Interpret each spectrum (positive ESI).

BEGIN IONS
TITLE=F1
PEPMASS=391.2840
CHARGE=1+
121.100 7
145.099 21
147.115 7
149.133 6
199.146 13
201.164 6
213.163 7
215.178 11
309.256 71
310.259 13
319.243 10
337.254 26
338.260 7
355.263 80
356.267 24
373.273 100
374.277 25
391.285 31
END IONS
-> Tentative: 12-Ketolithocholic acid (C24H38O4, [M+H]+), CC(CCC(=O)O)C1CCC2C3CCC4CC(O)CCC4(C)C3CC(=O)C12C, or a close isomer. (Steroids and steroid derivatives). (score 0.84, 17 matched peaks). Retention 303 s.
Fragment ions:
  m/z 391.285 C24H39O4+ (precursor)
  m/z 373.273 C24H37O3+
  m/z 355.263 C24H35O2+
  m/z 337.254 C24H33O+
  m/z 319.243 C24H31+
  m/z 309.256 C23H33+
  m/z 213.163 C16H21+
  m/z 201.164 C15H21+
  m/z 149.133 C11H17+

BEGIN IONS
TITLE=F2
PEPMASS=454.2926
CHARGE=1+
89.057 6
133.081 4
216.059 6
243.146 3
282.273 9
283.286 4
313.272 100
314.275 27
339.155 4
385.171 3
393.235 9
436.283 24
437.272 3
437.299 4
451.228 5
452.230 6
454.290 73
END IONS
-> Level 3: LPE 16:0 | C21H44NO7P | [M+H]+. Retention 349 s.
Fragment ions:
  m/z 454.290 C21H45NO7P+ (precursor)
  m/z 436.283 C21H43NO6P+
  m/z 313.272 C19H37O3+

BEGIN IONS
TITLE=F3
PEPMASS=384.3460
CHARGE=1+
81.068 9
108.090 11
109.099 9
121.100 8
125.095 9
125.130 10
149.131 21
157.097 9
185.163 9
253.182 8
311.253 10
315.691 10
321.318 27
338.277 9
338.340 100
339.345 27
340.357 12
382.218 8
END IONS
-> Ion formula C23H46NO3+; adduct and structure open. Estimated probability 0.98. Retention 462 s.
Fragment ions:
  m/z 340.357 C22H46NO+
  m/z 338.340 C22H44NO+
  m/z 149.131 C11H17+
  m/z 125.095 C8H13O+

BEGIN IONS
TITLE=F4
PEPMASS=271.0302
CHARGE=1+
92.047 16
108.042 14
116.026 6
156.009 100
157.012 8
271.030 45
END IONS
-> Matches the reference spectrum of sulfamethizole. Formula C9H10N4O2S2, ion [M+H]+, structure Cc1nnc(NS(=O)(=O)c2ccc(N)cc2)s1. Class: Benzenoids / Benzene and substituted derivatives. Retention 149 s.
Fragment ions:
  m/z 271.030 C9H11N4O2S2+ (precursor)
  m/z 156.009 C4H4N4OS+•
  m/z 108.042 C4H4N4+•

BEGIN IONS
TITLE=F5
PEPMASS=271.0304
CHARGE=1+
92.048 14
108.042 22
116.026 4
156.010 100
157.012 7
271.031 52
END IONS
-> Level 2: sulfamethizole | C9H10N4O2S2 | [M+H]+ | Cc1nnc(NS(=O)(=O)c2ccc(N)cc2)s1. (Benzenoids > Benzene and substituted derivatives). Retention 150 s.
Fragment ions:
  m/z 271.031 C9H11N4O2S2+ (precursor)
  m/z 156.010 C4H4N4OS+•
  m/z 108.042 C4H4N4+•

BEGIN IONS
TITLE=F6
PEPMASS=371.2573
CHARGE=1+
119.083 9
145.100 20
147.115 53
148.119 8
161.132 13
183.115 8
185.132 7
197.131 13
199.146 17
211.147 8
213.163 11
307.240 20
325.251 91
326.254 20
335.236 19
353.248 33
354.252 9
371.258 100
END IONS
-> Ion formula C24H35O3+; adduct and structure open. Class: Steroids and steroid derivatives. May be an in-source fragment. Estimated probability 1.00. Retention 307 s.
Fragment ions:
  m/z 371.258 C24H35O3+ (precursor)
  m/z 353.248 C24H33O2+
  m/z 335.236 C24H31O+
  m/z 325.251 C23H33O+
  m/z 307.240 C23H31+
  m/z 213.163 C16H21+
  m/z 211.147 C16H19+
  m/z 199.146 C15H19+
  m/z 185.132 C14H17+
  m/z 183.115 C14H15+
  m/z 161.132 C12H17+

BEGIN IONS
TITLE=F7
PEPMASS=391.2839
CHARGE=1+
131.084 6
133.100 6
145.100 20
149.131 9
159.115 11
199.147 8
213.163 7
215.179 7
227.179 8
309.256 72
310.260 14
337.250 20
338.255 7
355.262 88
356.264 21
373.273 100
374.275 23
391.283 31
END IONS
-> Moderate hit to 12-Ketolithocholic acid, CC(CCC(=O)O)C1CCC2C3CCC4CC(O)CCC4(C)C3CC(=O)C12C; C24H38O4 as [M+H]+. The formula is firmer than the structure. Belongs to Lipids and lipid-like molecules / Steroids and steroid derivatives. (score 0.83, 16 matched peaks). Retention 302 s.
Fragment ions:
  m/z 391.283 C24H39O4+ (precursor)
  m/z 373.273 C24H37O3+
  m/z 355.262 C24H35O2+
  m/z 337.250 C24H33O+
  m/z 309.256 C23H33+
  m/z 227.179 C17H23+
  m/z 215.179 C16H23+
  m/z 213.163 C16H21+
  m/z 199.147 C15H19+
  m/z 149.131 C11H17+

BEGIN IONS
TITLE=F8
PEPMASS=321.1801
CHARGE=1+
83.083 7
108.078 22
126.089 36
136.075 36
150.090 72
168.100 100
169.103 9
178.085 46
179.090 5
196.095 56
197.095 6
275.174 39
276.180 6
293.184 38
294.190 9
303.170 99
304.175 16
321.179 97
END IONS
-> Ion C17H25N2O4+, likely [M+H]+ of C17H24N2O4; structure open. Estimated probability 0.91. Retention 209 s.
Fragment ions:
  m/z 321.179 C17H25N2O4+ (precursor)
  m/z 303.170 C17H23N2O3+
  m/z 293.184 C16H25N2O3+
  m/z 275.174 C16H23N2O2+
  m/z 197.095 C14H13O+
  m/z 178.085 C10H12NO2+
  m/z 168.100 C9H14NO2+
  m/z 150.090 C9H12NO+
  m/z 136.075 C8H10NO+

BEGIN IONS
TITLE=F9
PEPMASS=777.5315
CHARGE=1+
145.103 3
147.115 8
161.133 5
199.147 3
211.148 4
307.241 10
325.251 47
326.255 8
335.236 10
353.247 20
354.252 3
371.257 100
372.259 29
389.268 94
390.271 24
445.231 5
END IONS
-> Ion formula C48H73O8+; adduct and structure open. Class: Steroids and steroid derivatives. Estimated probability 1.00. Retention 309 s.
Fragment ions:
  m/z 389.268 C24H37O4+
  m/z 371.257 C24H35O3+
  m/z 353.247 C24H33O2+
  m/z 335.236 C24H31O+
  m/z 325.251 C23H33O+
  m/z 307.241 C23H31+
  m/z 161.133 C12H17+

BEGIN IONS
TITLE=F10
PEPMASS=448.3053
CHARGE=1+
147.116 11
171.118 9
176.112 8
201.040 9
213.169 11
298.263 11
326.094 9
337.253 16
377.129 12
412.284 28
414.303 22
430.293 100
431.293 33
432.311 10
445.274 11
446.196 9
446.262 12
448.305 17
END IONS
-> Ion formula C26H42NO5+; adduct and structure open. Estimated probability 0.98. Retention 287 s.
Fragment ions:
  m/z 448.305 C26H42NO5+ (precursor)
  m/z 430.293 C26H40NO4+
  m/z 412.284 C26H38NO3+
  m/z 337.253 C24H33O+
  m/z 298.263 C22H34+•
  m/z 147.116 C11H15+
Structure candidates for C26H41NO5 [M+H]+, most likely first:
  7-oxo-glycolithocholate, CC(CCC(=O)NCC(=O)O)C1CCC2C3C(=O)CC4CC(O)CCC4(C)C3CCC12C: 0.14
  CC(CCC(=O)NCC(=O)O)C1CCC2C3CCC4CC(O)CCC4(C)C3CC(=O)C12C (in silico): 0.03
  not listed: 0.83

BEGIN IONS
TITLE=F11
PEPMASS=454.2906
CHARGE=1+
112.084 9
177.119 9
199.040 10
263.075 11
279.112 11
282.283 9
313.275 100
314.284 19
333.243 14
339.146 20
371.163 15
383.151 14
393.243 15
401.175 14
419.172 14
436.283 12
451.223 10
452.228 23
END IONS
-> Fragments are those of a lysophosphatidylethanolamine. Mass fits LPE 16:0, C21H44NO7P, as [M+H]+. Retention 343 s.
Fragment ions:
  m/z 436.283 C21H43NO6P+
  m/z 313.275 C19H37O3+

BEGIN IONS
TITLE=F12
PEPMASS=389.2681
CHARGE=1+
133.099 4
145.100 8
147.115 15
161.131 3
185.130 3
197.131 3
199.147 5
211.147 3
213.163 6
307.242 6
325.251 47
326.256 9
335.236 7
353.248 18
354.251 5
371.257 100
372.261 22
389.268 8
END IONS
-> Ion formula C24H37O4+; adduct and structure open. Class: Steroids and steroid derivatives. Estimated probability 1.00. Retention 307 s.
Fragment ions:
  m/z 389.268 C24H37O4+ (precursor)
  m/z 371.257 C24H35O3+
  m/z 353.248 C24H33O2+
  m/z 335.236 C24H31O+
  m/z 325.251 C23H33O+
  m/z 307.242 C23H31+
  m/z 213.163 C16H21+
  m/z 199.147 C15H19+

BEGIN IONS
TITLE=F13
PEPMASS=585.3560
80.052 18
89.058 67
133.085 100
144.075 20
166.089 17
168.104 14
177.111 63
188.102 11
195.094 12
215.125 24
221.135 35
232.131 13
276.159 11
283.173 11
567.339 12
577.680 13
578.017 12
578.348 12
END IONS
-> Unassigned. Retention 233 s.

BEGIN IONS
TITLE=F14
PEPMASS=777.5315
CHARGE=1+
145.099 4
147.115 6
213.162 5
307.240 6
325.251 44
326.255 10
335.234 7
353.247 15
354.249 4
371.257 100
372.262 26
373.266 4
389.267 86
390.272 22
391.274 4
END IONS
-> Ion formula C48H73O8+; adduct and structure open. Estimated probability 1.00. Retention 308 s.
Fragment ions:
  m/z 389.267 C24H37O4+
  m/z 371.257 C24H35O3+
  m/z 353.247 C24H33O2+
  m/z 335.234 C24H31O+
  m/z 325.251 C23H33O+
  m/z 307.240 C23H31+
  m/z 213.162 C16H21+

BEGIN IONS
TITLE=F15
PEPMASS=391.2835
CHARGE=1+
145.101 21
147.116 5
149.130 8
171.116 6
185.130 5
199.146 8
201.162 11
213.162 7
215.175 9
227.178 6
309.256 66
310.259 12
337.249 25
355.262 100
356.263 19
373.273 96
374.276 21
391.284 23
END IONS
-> C24H38O4, [M+H]+: 12-Ketolithocholic acid or an isomer (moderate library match). CC(CCC(=O)O)C1CCC2C3CCC4CC(O)CCC4(C)C3CC(=O)C12C. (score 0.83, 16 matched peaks). Retention 304 s.
Fragment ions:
  m/z 391.284 C24H39O4+ (precursor)
  m/z 373.273 C24H37O3+
  m/z 355.262 C24H35O2+
  m/z 309.256 C23H33+
  m/z 227.178 C17H23+
  m/z 213.162 C16H21+
  m/z 145.101 C11H13+

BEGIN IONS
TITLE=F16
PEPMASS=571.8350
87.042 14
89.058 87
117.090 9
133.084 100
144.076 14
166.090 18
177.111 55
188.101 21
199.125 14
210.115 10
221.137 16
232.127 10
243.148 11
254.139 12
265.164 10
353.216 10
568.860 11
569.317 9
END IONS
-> No confident match or formula. Retention 212 s.

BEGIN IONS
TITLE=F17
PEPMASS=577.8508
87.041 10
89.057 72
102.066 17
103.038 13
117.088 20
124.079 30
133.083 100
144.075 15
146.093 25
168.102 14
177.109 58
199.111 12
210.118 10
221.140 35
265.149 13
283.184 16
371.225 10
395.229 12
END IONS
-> No confident match or formula. Retention 246 s.

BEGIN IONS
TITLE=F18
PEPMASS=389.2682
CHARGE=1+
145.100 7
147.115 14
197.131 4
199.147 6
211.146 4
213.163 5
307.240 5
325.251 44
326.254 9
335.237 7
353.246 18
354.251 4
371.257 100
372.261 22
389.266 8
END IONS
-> Ion formula C24H37O4+; adduct and structure open. Class: Steroids and steroid derivatives. Estimated probability 1.00. Retention 307 s.
Fragment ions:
  m/z 389.266 C24H37O4+ (precursor)
  m/z 371.257 C24H35O3+
  m/z 353.246 C24H33O2+
  m/z 335.237 C24H31O+
  m/z 325.251 C23H33O+
  m/z 307.240 C23H31+
  m/z 213.163 C16H21+
  m/z 199.147 C15H19+
  m/z 197.131 C15H17+
  m/z 147.115 C11H15+
  m/z 145.100 C11H13+

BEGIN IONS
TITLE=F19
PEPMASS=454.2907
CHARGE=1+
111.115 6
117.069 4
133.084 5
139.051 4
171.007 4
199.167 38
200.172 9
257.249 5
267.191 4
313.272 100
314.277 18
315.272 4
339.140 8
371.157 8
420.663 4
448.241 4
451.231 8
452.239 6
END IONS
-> lysophosphatidylethanolamine; LPE 16:0; C21H44NO7P; [M+H]+. Retention 340 s.
Fragment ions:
  m/z 313.272 C19H37O3+
  m/z 139.051 C4H12O3P+
  m/z 117.069 C9H9+

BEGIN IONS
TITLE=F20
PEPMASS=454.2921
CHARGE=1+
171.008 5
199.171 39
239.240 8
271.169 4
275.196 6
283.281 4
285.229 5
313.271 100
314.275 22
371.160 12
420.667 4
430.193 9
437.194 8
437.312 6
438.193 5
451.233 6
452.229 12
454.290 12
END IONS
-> Level 3: LPE 16:0 | C21H44NO7P | [M+H]+. The spectrum gives chain length, not branching or attachment site. Retention 341 s.

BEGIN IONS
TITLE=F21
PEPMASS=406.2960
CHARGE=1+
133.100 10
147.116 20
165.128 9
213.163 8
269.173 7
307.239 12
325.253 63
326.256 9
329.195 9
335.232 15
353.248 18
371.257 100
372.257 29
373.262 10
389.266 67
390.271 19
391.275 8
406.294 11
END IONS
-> Ion C24H40NO4+, likely [M+NH4]+ of C24H36O4; structure open. Class: Steroids and steroid derivatives. Estimated probability 0.97. Retention 305 s.
Fragment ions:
  m/z 406.294 C24H40NO4+ (precursor)
  m/z 389.266 C24H37O4+
  m/z 371.257 C24H35O3+
  m/z 353.248 C24H33O2+
  m/z 325.253 C23H33O+
  m/z 269.173 C15H25O4+
  m/z 213.163 C16H21+
  m/z 165.128 C11H17O+
  m/z 147.116 C11H15+
Structure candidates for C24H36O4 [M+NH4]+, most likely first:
  3,12-Diketocholanic acid, CC(CCC(=O)O)C1CCC2C3CCC4CC(=O)CCC4(C)C3CC(=O)C12C: 0.40
  3,7-Diketocholanic acid, CC(CCC(=O)O)C1CCC2C3C(=O)CC4CC(=O)CCC4(C)C3CCC12C: 0.03
  not listed: 0.57

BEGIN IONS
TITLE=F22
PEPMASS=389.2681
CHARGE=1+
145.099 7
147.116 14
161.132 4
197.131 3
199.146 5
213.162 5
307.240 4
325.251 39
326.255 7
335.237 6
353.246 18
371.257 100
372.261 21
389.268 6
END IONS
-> Ion formula C24H37O4+; adduct and structure open. Class: Steroids and steroid derivatives. Estimated probability 1.00. Retention 308 s.
Fragment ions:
  m/z 389.268 C24H37O4+ (precursor)
  m/z 371.257 C24H35O3+
  m/z 353.246 C24H33O2+
  m/z 335.237 C24H31O+
  m/z 325.251 C23H33O+
  m/z 307.240 C23H31+
  m/z 213.162 C16H21+
  m/z 147.116 C11H15+

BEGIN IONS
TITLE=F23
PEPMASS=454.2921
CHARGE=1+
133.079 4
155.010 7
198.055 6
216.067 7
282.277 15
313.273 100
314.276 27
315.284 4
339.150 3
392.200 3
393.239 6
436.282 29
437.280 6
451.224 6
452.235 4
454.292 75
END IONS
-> [M+H]+ of LPE 16:0, C21H44NO7P (rule-based lipid annotation). Retention 348 s.
Fragment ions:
  m/z 454.292 C21H45NO7P+ (precursor)
  m/z 436.282 C21H43NO6P+
  m/z 393.239 C19H38O6P+
  m/z 313.273 C19H37O3+
  m/z 282.277 C18H36NO+
  m/z 155.010 C3H8O5P+

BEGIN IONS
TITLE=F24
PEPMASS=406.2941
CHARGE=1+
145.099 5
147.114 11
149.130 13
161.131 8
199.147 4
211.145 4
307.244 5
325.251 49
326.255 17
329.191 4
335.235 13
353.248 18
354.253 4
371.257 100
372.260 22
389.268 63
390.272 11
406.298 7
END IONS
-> Ion C24H40NO4+, likely [M+NH4]+ of C24H36O4; structure open. Class: Steroids and steroid derivatives. Estimated probability 0.97. Retention 306 s.
Fragment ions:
  m/z 406.298 C24H40NO4+ (precursor)
  m/z 389.268 C24H37O4+
  m/z 371.257 C24H35O3+
  m/z 353.248 C24H33O2+
  m/z 335.235 C24H31O+
  m/z 325.251 C23H33O+
Structure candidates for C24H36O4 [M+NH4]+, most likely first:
  3,12-Diketocholanic acid, CC(CCC(=O)O)C1CCC2C3CCC4CC(=O)CCC4(C)C3CC(=O)C12C: 0.40
  3,7-Diketocholanic acid, CC(CCC(=O)O)C1CCC2C3C(=O)CC4CC(=O)CCC4(C)C3CCC12C: 0.03
  not listed: 0.57

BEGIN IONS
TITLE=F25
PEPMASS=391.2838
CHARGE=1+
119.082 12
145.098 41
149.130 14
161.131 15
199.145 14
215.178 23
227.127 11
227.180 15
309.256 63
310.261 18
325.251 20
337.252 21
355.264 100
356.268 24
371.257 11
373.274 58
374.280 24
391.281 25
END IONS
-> [M+H]+ of C24H38O4. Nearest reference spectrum 12-Ketolithocholic acid, C(C)(CCC(=O)O)C1CCC2C3CCC4CC(O)CCC4(C)C3CC(=O)C12C; the fit is partial, so an isomer is as likely. (Steroids and steroid derivatives). Retention 302 s.
Fragment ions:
  m/z 391.281 C24H39O4+ (precursor)
  m/z 373.274 C24H37O3+
  m/z 355.264 C24H35O2+
  m/z 337.252 C24H33O+
  m/z 309.256 C23H33+
  m/z 227.180 C17H23+
  m/z 215.178 C16H23+
  m/z 161.131 C12H17+

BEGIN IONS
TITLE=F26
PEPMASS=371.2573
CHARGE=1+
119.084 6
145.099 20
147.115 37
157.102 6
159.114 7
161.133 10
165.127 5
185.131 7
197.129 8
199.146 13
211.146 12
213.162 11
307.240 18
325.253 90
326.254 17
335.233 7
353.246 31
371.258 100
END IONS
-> Ion formula C24H35O3+; adduct and structure open. Class: Steroids and steroid derivatives. May be an in-source fragment. Estimated probability 1.00. Retention 306 s.
Fragment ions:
  m/z 371.258 C24H35O3+ (precursor)
  m/z 353.246 C24H33O2+
  m/z 325.253 C23H33O+
  m/z 307.240 C23H31+
  m/z 211.146 C16H19+
  m/z 185.131 C14H17+
  m/z 165.127 C11H17O+
  m/z 161.133 C12H17+
  m/z 157.102 C12H13+

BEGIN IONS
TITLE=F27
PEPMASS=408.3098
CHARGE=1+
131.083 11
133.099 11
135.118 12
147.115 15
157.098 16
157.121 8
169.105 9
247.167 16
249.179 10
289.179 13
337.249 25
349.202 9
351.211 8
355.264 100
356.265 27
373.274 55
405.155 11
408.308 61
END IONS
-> Ion formula C24H42NO4+; adduct and structure open. Class: Steroids and steroid derivatives. Estimated probability 0.99. Retention 323 s.
Fragment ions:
  m/z 408.308 C24H42NO4+ (precursor)
  m/z 373.274 C24H37O3+
  m/z 355.264 C24H35O2+
  m/z 247.167 C16H23O2+
  m/z 157.121 C9H17O2+

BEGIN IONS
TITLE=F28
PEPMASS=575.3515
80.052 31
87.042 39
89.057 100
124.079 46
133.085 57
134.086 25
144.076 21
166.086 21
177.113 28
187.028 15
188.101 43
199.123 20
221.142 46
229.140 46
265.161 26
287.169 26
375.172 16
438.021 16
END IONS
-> No confident match or formula. Retention 245 s.

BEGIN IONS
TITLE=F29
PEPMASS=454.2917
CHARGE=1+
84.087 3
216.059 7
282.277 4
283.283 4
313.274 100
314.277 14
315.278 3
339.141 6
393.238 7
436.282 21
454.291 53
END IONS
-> [M+H]+ of LPE 16:0, C21H44NO7P (rule-based lipid annotation). Retention 346 s.
Fragment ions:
  m/z 454.291 C21H45NO7P+ (precursor)
  m/z 436.282 C21H43NO6P+
  m/z 393.238 C19H38O6P+
  m/z 313.274 C19H37O3+
  m/z 282.277 C18H36NO+

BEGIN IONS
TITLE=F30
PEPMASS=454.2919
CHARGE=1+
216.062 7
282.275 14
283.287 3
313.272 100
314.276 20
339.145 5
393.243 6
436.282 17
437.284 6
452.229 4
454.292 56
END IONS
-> LPE 16:0, C21H44NO7P, [M+H]+; lysophosphatidylethanolamine by its class-specific fragments. Retention 347 s.
Fragment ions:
  m/z 454.292 C21H45NO7P+ (precursor)
  m/z 436.282 C21H43NO6P+
  m/z 313.272 C19H37O3+
  m/z 216.062 C5H15NO6P+

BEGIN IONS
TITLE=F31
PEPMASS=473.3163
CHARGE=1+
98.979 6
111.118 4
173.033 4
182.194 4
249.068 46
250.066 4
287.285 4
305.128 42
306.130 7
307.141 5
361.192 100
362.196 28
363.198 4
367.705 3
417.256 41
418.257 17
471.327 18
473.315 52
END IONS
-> Ion C29H46O3P+, likely [M+H]+ of C29H45O3P; structure open. Estimated probability 0.92. Retention 502 s.
Fragment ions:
  m/z 473.315 C29H46O3P+ (precursor)
  m/z 417.256 C25H38O3P+
  m/z 361.192 C21H30O3P+
  m/z 305.128 C17H22O3P+
  m/z 249.068 C13H14O3P+
Structure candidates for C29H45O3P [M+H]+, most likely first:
  CC(C)(C)c1ccc(OP(C)(=O)Oc2ccc(C(C)(C)C)cc2C(C)(C)C)c(C(C)(C)C)c1: 0.25
  bis(2,4-ditert-butylphenyl) methyl phosphite, COP(Oc1ccc(C(C)(C)C)cc1C(C)(C)C)Oc1ccc(C(C)(C)C)cc1C(C)(C)C: 0.14
  Cc1cc(C(C)(C)C)c(OP(O)Oc2ccc(C(C)(C)C)cc2C(C)(C)C)c(C(C)(C)C)c1: 0.11
  not listed: 0.50

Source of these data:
Species: Homo sapiens
Instrument: maXis
Study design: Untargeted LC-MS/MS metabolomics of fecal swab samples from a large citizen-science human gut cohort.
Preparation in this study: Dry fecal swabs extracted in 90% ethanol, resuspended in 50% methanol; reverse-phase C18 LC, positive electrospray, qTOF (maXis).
Clinical group: unhealthy (not otherwise specified)
Extract: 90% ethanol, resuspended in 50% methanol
Material: feces
Title: AmericanGut3K dataset
